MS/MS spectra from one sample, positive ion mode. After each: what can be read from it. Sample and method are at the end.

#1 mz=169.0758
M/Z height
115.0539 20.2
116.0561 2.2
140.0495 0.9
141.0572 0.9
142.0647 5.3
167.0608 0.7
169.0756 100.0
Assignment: Level 2: Norharman | C11H8N2 | [M+H]+ | c1ccc2c(c1)[nH]c1cnccc12 Alternative with the same formula: Carboline (c1ccc2c(c1)[nH]c1ncccc12). (Organoheterocyclic compounds / Indoles and derivatives). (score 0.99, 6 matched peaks). Observed at 230 s.
Annotated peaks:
- 115.0539: C9H7+ (C2H2N2 lost)
- 140.0495: C10H6N+ (CH3N lost)
- 142.0647: C10H8N+ (HCN lost)
- 169.0756: precursor

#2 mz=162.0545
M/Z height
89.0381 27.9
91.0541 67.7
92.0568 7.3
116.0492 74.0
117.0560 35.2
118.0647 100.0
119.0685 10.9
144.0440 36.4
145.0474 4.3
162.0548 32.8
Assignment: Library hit: Indole-3-carboxylic acid; C9H7NO2; [M+H]+; O=C(O)c1c[nH]c2ccccc12. Belongs to Organoheterocyclic compounds > Indoles and derivatives. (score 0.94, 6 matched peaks). Observed at 281 s.
Annotated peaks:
- 89.0381: C7H5+ (C2H3NO2 lost)
- 91.0541: C7H7+ (C2HNO2 lost)
- 116.0492: C8H6N+ (CH2O2 lost)
- 117.0560: C8H7N+•
- 118.0647: C8H8N+ (CO2 lost)
- 144.0440: C9H6NO+ (H2O lost)
- 162.0548: precursor

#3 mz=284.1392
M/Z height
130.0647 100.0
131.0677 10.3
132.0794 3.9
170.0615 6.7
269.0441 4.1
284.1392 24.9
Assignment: [M+H]+ of C16H17N3O2: cyclo(L-Trp-L-Pro), O=C1NC(Cc2c[nH]c3ccccc23)C(=O)N2CCCC12, or an isomer much like it. Class: Carboxylic acids and derivatives. Observed at 299 s.
Annotated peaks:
- 130.0647: C9H8N+
- 284.1392: precursor
Ranked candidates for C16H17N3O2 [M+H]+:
- 0.98 cyclo(L-Trp-L-Pro), O=C1NC(Cc2c[nH]c3ccccc23)C(=O)N2CCCC12
- 0.02 none of these

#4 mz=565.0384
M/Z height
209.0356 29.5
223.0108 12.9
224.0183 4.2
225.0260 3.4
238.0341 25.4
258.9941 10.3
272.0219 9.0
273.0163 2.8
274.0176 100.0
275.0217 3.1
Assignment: Not annotated. Observed at 415 s.

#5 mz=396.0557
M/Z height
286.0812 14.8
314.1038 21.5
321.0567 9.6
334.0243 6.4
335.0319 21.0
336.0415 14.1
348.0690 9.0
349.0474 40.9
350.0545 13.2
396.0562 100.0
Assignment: No confident match or formula. Observed at 419 s.

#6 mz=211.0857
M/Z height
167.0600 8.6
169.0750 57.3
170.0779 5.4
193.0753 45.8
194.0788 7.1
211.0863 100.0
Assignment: [M+H]+ of C13H10N2O: 1-acetyl beta carboline, CC(=O)c1nccc2c1[nH]c1ccccc12. Class: Harmala alkaloids. Observed at 461 s.
Annotated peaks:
- 167.0600: C11H7N2+ (C2H4O lost)
- 169.0750: C11H9N2+ (C2H2O lost)
- 193.0753: C13H9N2+ (H2O lost)
- 211.0863: precursor
Ranked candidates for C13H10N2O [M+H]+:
- 0.93 1-acetyl beta carboline, CC(=O)c1nccc2c1[nH]c1ccccc12
- 0.07 none of these

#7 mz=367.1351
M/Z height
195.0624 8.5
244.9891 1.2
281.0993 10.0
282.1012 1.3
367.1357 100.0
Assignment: The ion is C16H24NaO8+. Observed at 472 s.
Annotated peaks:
- 195.0624: C8H12NaO4+
- 281.0993: C12H18NaO6+ (C4H6O2 lost)
- 367.1357: precursor

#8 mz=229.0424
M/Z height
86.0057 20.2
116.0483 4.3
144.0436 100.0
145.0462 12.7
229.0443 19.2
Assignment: Ion C12H9N2OS+, likely [M+H]+ of C12H8N2OS; structure open. Class: Indoles and derivatives. Observed at 485 s.
Annotated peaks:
- 86.0057: C3H4NS+
- 116.0483: C8H6N+
- 144.0436: C9H6NO+ (C3H3NS lost)
- 229.0443: precursor
Ranked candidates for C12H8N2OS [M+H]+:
- 0.30 Indothiazinone, O=C(c1nccs1)c1c[nH]c2ccccc12
- 0.06 O=C(c1cncs1)c1c[nH]c2ccccc12 (in silico)
- 0.64 none of these

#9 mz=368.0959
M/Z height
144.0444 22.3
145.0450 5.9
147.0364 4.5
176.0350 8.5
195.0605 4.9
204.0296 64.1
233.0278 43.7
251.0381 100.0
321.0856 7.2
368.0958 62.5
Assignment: Not annotated. Observed at 491 s.

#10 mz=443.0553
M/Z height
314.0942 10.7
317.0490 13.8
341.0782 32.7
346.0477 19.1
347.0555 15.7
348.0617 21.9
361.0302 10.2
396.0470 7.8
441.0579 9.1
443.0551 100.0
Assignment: Level 4: C15H10ClF3N8O3 | [M+H]+. Observed at 503 s.
Annotated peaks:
- 314.0942: C14H10F2N7+
- 341.0782: C15H10FN6O3+
- 346.0477: C13H6F2N7O3+ (C2H5ClFN lost)
- 348.0617: C13H11ClN7O3+ (C2F3N lost)
- 361.0302: C13H9ClF3N4O3+ (C2H2N4 lost)
- 396.0470: C14H8ClF3N8O+•
- 443.0551: precursor

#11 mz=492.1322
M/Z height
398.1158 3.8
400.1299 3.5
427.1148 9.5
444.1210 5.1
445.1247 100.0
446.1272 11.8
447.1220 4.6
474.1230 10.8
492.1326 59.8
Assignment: Best formula C25H14FN9O2 as [M+H]+; not identified further. Observed at 507 s.
Annotated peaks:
- 444.1210: C25H14N7O2+ (HFN2 lost)
- 445.1247: C25H15N7O2+•
- 474.1230: C25H13FN9O+ (H2O lost)
- 492.1326: precursor

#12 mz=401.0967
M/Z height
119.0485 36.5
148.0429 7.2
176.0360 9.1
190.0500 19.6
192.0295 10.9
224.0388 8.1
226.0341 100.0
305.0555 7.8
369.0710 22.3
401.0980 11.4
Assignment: Unassigned. Observed at 512 s.

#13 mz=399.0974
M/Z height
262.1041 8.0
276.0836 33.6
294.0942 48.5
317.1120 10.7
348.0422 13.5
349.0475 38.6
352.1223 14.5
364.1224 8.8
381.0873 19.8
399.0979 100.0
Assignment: C18H18F3N2O3S+ fits the precursor and fragments; [M+H]+ of C18H17F3N2O3S. Structure not assigned. Observed at 538 s.
Annotated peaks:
- 348.0422: C18H11F3O2S+•
- 381.0873: C18H16F3N2O2S+ (H2O lost)
- 399.0979: precursor

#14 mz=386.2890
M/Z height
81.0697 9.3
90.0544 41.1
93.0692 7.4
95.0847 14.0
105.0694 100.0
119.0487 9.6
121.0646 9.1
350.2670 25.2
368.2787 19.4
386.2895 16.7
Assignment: Ion C21H40NO5+, likely [M+H]+ of C21H39NO5; structure open. Observed at 541 s.
Annotated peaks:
- 81.0697: C6H9+
- 90.0544: C3H8NO2+
- 93.0692: C7H9+
- 95.0847: C7H11+
- 105.0694: C8H9+
- 119.0487: C8H7O+
- 121.0646: C8H9O+
- 350.2670: C21H36NO3+ (2 H2O lost)
- 368.2787: C21H38NO4+ (H2O lost)
- 386.2895: precursor

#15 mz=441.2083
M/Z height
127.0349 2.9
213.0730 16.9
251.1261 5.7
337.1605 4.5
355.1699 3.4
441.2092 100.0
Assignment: Ion C20H34NaO9+, likely [M+Na]+ of C20H34O9; structure open. Observed at 566 s.
Annotated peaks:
- 213.0730: C8H14NaO5+
- 337.1605: C16H26NaO6+
- 355.1699: C16H28NaO7+ (C4H6O2 lost)
- 441.2092: precursor

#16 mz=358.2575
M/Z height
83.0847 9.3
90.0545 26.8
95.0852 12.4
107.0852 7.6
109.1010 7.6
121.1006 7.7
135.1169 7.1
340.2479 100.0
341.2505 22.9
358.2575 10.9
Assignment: Ion C19H36NO5+, likely [M+H]+ of C19H35NO5; structure open. Observed at 583 s.
Annotated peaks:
- 83.0847: C6H11+
- 90.0545: C3H8NO2+
- 95.0852: C7H11+
- 107.0852: C8H11+
- 109.1010: C8H13+
- 121.1006: C9H13+
- 135.1169: C10H15+
- 340.2479: C19H34NO4+ (H2O lost)
- 358.2575: precursor
Ranked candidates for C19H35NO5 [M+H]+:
- 0.17 O=C(O)CCCCCCCCCCCCCCC(=O)NCCC(=O)O (in silico)
- 0.83 none of these

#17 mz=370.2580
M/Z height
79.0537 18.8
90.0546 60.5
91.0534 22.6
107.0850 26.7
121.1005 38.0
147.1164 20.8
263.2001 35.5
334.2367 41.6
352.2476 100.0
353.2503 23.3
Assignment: The ion is C20H36NO5+. Observed at 588 s.
Annotated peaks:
- 79.0537: C6H7+
- 90.0546: C3H8NO2+
- 91.0534: C7H7+
- 107.0850: C8H11+
- 121.1005: C9H13+
- 147.1164: C11H15+
- 263.2001: C17H27O2+
- 334.2367: C20H32NO3+ (2 H2O lost)
- 352.2476: C20H34NO4+ (H2O lost)

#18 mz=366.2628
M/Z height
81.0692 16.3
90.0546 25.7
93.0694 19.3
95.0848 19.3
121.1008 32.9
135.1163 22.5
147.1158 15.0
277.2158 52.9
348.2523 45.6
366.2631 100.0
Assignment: The ion is C21H36NO4+. Observed at 622 s.
Annotated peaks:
- 81.0692: C6H9+
- 90.0546: C3H8NO2+
- 93.0694: C7H9+
- 95.0848: C7H11+
- 121.1008: C9H13+
- 135.1163: C10H15+
- 147.1158: C11H15+
- 277.2158: C18H29O2+ (C3H7NO2 lost)
- 348.2523: C21H34NO3+ (H2O lost)
- 366.2631: precursor

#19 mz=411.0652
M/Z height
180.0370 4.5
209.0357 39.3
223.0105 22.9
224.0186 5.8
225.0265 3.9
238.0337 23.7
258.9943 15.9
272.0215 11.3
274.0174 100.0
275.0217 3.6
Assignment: Unknown. Observed at 647 s.

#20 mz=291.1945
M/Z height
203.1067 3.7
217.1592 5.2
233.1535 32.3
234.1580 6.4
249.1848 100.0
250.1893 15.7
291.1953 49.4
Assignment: The ion is C18H27O3+. Observed at 661 s.
Annotated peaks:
- 217.1592: C15H21O+ (C3H6O2 lost)
- 233.1535: C15H21O2+ (C3H6O lost)
- 249.1848: C16H25O2+ (C2H2O lost)
- 291.1953: precursor
Ranked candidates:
- 0.08 COC(=O)CC(O)c1cc(C(C)(C)C)c(O)c(C(C)(C)C)c1 as [M+H-H2O]+
- 0.05 1-(3,5-ditert-butyl-4-hydroxyphenyl)butane-1,3-dione, CC(=O)CC(=O)c1cc(C(C)(C)C)c(O)c(C(C)(C)C)c1 as [M+H]+
- 0.87 none of these

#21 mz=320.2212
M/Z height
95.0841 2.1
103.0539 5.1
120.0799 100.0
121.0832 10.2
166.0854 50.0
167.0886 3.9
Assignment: [M+H]+ of Phe-C10:0 (C19H29NO3); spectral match. CCCCCCCCCC(=O)NC(Cc1ccccc1)C(=O)O. Observed at 680 s.
Annotated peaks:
- 103.0539: C8H7+
- 120.0799: C8H10N+ phenylalanine immonium
- 166.0854: C9H12NO2+ from *NC(Cc1ccccc1)C(=O)O

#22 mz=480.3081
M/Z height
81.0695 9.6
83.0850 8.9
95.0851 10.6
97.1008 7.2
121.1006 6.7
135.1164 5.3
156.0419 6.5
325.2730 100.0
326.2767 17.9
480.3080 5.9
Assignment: The ion is C23H47NO7P+. Class: Glycerophospholipids. Observed at 682 s.
Annotated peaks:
- 81.0695: C6H9+
- 83.0850: C6H11+
- 95.0851: C7H11+
- 97.1008: C7H13+
- 121.1006: C9H13+
- 135.1164: C10H15+
- 156.0419: C3H11NO4P+
- 325.2730: C20H37O3+
- 480.3080: precursor

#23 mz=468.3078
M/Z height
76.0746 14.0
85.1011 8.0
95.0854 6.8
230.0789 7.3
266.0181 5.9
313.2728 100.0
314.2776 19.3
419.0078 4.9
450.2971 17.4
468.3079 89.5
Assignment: The ion is C22H47NO7P+. Class: Glycerophospholipids. Observed at 705 s.
Annotated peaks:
- 76.0746: C3H10NO+
- 85.1011: C6H13+
- 95.0854: C7H11+
- 230.0789: C6H17NO6P+
- 313.2728: C19H37O3+
- 450.2971: C22H45NO6P+ (H2O lost)
- 468.3079: precursor

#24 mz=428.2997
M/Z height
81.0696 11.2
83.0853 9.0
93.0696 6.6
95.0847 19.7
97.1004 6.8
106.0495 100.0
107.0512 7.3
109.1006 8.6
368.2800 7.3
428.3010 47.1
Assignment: The ion is C23H42NO6+. Class: Carboxylic acids and derivatives. Observed at 708 s.
Annotated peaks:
- 81.0696: C6H9+
- 83.0853: C6H11+
- 93.0696: C7H9+
- 95.0847: C7H11+
- 97.1004: C7H13+
- 106.0495: C3H8NO3+
- 109.1006: C8H13+
- 368.2800: C21H38NO4+ (C2H4O2 lost)
- 428.3010: precursor

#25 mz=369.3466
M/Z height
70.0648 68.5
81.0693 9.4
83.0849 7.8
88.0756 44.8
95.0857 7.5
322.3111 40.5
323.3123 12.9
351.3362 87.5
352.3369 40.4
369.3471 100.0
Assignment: Ion C22H45N2O2+, likely [M+H]+ of C22H44N2O2; structure open. Observed at 723 s.
Annotated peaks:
- 70.0648: C4H8N+
- 81.0693: C6H9+
- 83.0849: C6H11+
- 88.0756: C4H10NO+
- 95.0857: C7H11+
- 322.3111: C21H40NO+ (CH5NO lost)
- 351.3362: C22H43N2O+ (H2O lost)
- 369.3471: precursor

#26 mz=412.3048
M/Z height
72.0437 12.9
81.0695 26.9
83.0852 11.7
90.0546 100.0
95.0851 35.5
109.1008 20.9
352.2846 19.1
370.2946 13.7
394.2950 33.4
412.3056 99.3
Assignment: The ion is C23H42NO5+. Class: Carboxylic acids and derivatives. Observed at 742 s.
Annotated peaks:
- 72.0437: C3H6NO+
- 81.0695: C6H9+
- 83.0852: C6H11+
- 90.0546: C3H8NO2+
- 95.0851: C7H11+
- 109.1008: C8H13+
- 352.2846: C21H38NO3+ (C2H4O2 lost)
- 370.2946: C21H40NO4+ (C2H2O lost)
- 394.2950: C23H40NO4+ (H2O lost)
- 412.3056: precursor

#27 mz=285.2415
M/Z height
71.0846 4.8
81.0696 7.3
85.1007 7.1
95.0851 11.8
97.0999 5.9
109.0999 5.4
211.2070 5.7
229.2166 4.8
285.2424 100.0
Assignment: The ion is C17H33O3+. Observed at 782 s.
Annotated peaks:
- 71.0846: C5H11+
- 81.0696: C6H9+
- 85.1007: C6H13+
- 95.0851: C7H11+
- 97.0999: C7H13+
- 109.0999: C8H13+
- 229.2166: C14H29O2+ (C3H4O lost)
- 285.2424: precursor

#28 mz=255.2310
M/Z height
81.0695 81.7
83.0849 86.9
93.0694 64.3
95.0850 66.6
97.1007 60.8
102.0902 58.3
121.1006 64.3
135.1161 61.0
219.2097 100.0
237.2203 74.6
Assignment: The ion is C16H31O2+. Class: Fatty Acyls. Observed at 872 s.
Annotated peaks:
- 81.0695: C6H9+
- 83.0849: C6H11+
- 93.0694: C7H9+
- 95.0850: C7H11+
- 97.1007: C7H13+
- 121.1006: C9H13+
- 135.1161: C10H15+
- 219.2097: C16H27+ (2 H2O lost)
- 237.2203: C16H29O+ (H2O lost)

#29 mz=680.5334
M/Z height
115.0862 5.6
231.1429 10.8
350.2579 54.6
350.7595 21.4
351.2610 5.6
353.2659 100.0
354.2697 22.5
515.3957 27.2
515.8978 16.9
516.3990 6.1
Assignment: No confident match or formula. Observed at 882 s.

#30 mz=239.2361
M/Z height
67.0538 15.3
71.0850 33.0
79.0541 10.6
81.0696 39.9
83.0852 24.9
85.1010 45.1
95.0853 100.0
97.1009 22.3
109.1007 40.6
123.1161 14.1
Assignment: The ion is C16H31O+. Class: Fatty Acyls. May be an in-source fragment. Observed at 947 s.
Annotated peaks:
- 67.0538: C5H7+
- 71.0850: C5H11+
- 79.0541: C6H7+
- 81.0696: C6H9+
- 83.0852: C6H11+
- 85.1010: C6H13+
- 95.0853: C7H11+
- 97.1009: C7H13+
- 109.1007: C8H13+
- 123.1161: C9H15+

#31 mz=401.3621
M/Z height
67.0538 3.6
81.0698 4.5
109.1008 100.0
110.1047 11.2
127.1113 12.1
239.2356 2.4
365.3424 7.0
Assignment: Ion C24H49O4+, likely [M+H]+ of C24H48O4; structure open. Class: Fatty Acyls. Observed at 976 s.
Annotated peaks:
- 81.0698: C6H9+
- 109.1008: C8H13+
- 127.1113: C8H15O+
- 365.3424: C24H45O2+ (2 H2O lost)

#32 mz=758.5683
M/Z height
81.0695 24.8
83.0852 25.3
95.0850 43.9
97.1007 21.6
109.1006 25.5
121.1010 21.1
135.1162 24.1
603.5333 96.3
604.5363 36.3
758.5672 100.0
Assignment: The ion is C42H81NO8P+. Class: Glycerophospholipids. Observed at 979 s.
Annotated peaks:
- 81.0695: C6H9+
- 83.0852: C6H11+
- 95.0850: C7H11+
- 97.1007: C7H13+
- 109.1006: C8H13+
- 121.1010: C9H13+
- 135.1162: C10H15+
- 603.5333: C39H71O4+
- 758.5672: precursor

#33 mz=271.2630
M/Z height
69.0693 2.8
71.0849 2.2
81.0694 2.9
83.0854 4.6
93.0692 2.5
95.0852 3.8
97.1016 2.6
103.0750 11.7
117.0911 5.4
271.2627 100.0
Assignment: Ion C17H35O2+, likely [M+H]+ of C17H34O2; structure open. Class: Fatty Acyls. Observed at 1086 s.
Annotated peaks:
- 69.0693: C5H9+
- 71.0849: C5H11+
- 81.0694: C6H9+
- 83.0854: C6H11+
- 93.0692: C7H9+
- 95.0852: C7H11+
- 97.1016: C7H13+
- 103.0750: C5H11O2+
- 117.0911: C6H13O2+
- 271.2627: precursor
Ranked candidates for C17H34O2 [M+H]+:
- 0.30 Methyl hexadecanoate, CCCCCCCCCCCCCCCC(=O)OC
- 0.04 Ethyl pentadecanoate, CCCCCCCCCCCCCCC(=O)OCC
- 0.66 none of these

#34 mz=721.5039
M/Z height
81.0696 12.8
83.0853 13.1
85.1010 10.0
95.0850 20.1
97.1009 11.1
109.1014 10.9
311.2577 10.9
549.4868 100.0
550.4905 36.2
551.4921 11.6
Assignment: Ion C38H74O10P+, likely [M+H]+ of C38H73O10P; structure open. Class: Glycerophospholipids. Observed at 1095 s.
Annotated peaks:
- 81.0696: C6H9+
- 83.0853: C6H11+
- 85.1010: C6H13+
- 95.0850: C7H11+
- 97.1009: C7H13+
- 109.1014: C8H13+
- 311.2577: C19H35O3+
- 549.4868: C35H65O4+

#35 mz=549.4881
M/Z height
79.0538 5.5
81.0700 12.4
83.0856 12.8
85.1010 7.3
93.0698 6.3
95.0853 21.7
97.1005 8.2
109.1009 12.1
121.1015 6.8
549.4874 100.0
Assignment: Ion C35H65O4+, likely [M+H-H2O]+ of C35H66O5; structure open. Class: Glycerolipids. Observed at 1104 s.
Annotated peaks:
- 79.0538: C6H7+
- 81.0700: C6H9+
- 83.0856: C6H11+
- 85.1010: C6H13+
- 93.0698: C7H9+
- 95.0853: C7H11+
- 97.1005: C7H13+
- 109.1009: C8H13+
- 121.1015: C9H13+
- 549.4874: precursor

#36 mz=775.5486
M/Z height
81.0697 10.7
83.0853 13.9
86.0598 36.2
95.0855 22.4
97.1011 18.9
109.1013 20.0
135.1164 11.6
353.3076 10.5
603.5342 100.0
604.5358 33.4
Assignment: Ion C42H80O10P+, likely [M+H]+ of C42H79O10P; structure open. Class: Glycerophospholipids. Observed at 1112 s.
Annotated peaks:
- 81.0697: C6H9+
- 83.0853: C6H11+
- 95.0855: C7H11+
- 97.1011: C7H13+
- 109.1013: C8H13+
- 135.1164: C10H15+
- 603.5342: C39H71O4+

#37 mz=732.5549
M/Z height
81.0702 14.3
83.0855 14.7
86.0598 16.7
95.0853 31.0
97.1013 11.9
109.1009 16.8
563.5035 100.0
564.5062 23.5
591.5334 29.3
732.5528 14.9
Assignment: Ion C40H79NO8P+, likely [M+H]+ of C40H78NO8P; structure open. Class: Glycerophospholipids. Observed at 1120 s.
Annotated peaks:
- 81.0702: C6H9+
- 83.0855: C6H11+
- 86.0598: C4H8NO+
- 95.0853: C7H11+
- 97.1013: C7H13+
- 109.1009: C8H13+
- 563.5035: C36H67O4+
- 591.5334: C38H71O4+
- 732.5528: precursor
Ranked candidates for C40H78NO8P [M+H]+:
- 0.04 PE-NMe2(15:0/18:1(11Z)), CCCCCCC=CCCCCCCCCCC(=O)OC(COC(=O)CCCCCCCCCCCCCC)COP(=O)(O)OCCN(C)C
- 0.04 PE-NMe2(18:1(11Z)/15:0), CCCCCCC=CCCCCCCCCCC(=O)OCC(COP(=O)(O)OCCN(C)C)OC(=O)CCCCCCCCCCCCCC
- 0.03 CCCCCCCC=CCCCCCCCC(=O)OC(COC(=O)CCCCCCCCCCCCCCC)COP(=O)(O)OCCN(C)C (in silico)
- 0.89 none of these

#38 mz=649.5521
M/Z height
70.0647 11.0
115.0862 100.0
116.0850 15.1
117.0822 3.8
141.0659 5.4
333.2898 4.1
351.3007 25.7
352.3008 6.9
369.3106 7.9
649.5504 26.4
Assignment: Ion C39H73N2O5+, likely [M+H]+ of C39H72N2O5; structure open. Class: Carboxylic acids and derivatives. Observed at 1240 s.
Annotated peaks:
- 70.0647: C4H8N+
- 115.0862: C5H11N2O+
- 141.0659: C6H9N2O2+
- 333.2898: C21H37N2O+
- 351.3007: C21H39N2O2+
- 352.3008: C25H38N+
- 369.3106: C21H41N2O3+
- 649.5504: precursor
Ranked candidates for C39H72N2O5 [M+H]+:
- 0.48 CCCCCCC=CCCCCCCCCC(O)C(=O)OC(CCCCCCCCCCCCC)CC(=O)NC1CCCNC1=O
- 0.06 CCCCCC=CCC=CCCCCCCCC(=O)OC(CCCCCCCC)CCCCCCC(=O)NC(CCCN)C(=O)O
- 0.05 CCCCCCCCCCCCCC(CC(=O)NC1CCCN=C1O)OC(=O)CCCCCCCC=CCC(O)CCCCCC (in silico)
- 0.41 none of these

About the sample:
Organism: Burkholderia cenocepacia
Instrument: impact II
Run details: extract: ethyl acetate; genotype: wild type; strain: J2315; medium: M9 minimal medium; method: positive mode, impact II
Title: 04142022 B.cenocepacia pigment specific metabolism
